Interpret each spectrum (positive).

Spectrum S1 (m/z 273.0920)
[202.0780]=7.1;
[205.0683]=5.3;
[218.0729]=8.1;
[226.0797]=10.8;
[227.0856]=5.0;
[243.0828]=6.3 [C18H11O+ loss of CH2O];
[244.0867]=8.7;
[255.0823]=17.1 [C19H11O+ loss of H2O];
[271.0757]=13.6;
[273.0913]=100.0 [precursor]
Call: Composition C19H13O2+; not identified further. Estimated probability 1.00. Elutes at 2.7 min.

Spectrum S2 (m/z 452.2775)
[79.0546]=13.3 [C6H7+];
[81.0700]=19.0 [C6H9+];
[83.0857]=22.4 [C6H11+];
[93.0695]=11.6 [C7H9+];
[95.0852]=16.1 [C7H11+];
[97.0645]=7.0 [C6H9O+];
[135.1157]=7.0;
[280.2620]=7.1 [C18H34NO+];
[311.2596]=100.0 [C19H35O3+];
[312.2632]=11.9
Call: LPE 16:1, C21H42NO7P, [M+H]+; lysophosphatidylethanolamine by its class-specific fragments. Elutes at 2.8 min.

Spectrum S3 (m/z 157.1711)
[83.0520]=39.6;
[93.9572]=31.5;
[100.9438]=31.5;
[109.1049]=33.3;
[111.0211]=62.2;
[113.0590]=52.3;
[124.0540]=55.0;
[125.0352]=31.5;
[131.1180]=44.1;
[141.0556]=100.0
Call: Not annotated. Elutes at 2.4 min.

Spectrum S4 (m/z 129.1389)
[84.0809]=100.0 [C5H10N+ loss of C2H7N];
[84.9590]=23.4;
[100.0381]=15.2;
[100.9449]=21.1;
[112.1084]=18.4;
[114.9701]=11.3
Call: C7H17N2+; most likely C7H16N2 as [M+H]+. No structure assigned. Estimated probability 0.95. Elutes at 0.6 min.
Ranked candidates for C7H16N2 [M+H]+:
- 2-N,2-N,3-trimethylbut-3-ene-1,2-diamine, C=C(C)C(CN)N(C)C 0.18
- N,N-Dimethyl-N-(4-piperidinyl)amine, CN(C)C1CCNCC1 0.07
- 1-Methylpyrrolidine-2-ethylamine, CN1CCCC1CCN 0.05
- none of these 0.70

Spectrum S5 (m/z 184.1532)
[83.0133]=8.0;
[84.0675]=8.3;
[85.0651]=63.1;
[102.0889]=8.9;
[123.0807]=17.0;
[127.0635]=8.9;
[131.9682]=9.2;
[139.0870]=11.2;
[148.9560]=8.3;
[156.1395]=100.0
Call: Unassigned. Elutes at 2.5 min.

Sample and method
The study covers: Mus musculus, Trypanosoma cruzi
Acquired on: maXis
Project: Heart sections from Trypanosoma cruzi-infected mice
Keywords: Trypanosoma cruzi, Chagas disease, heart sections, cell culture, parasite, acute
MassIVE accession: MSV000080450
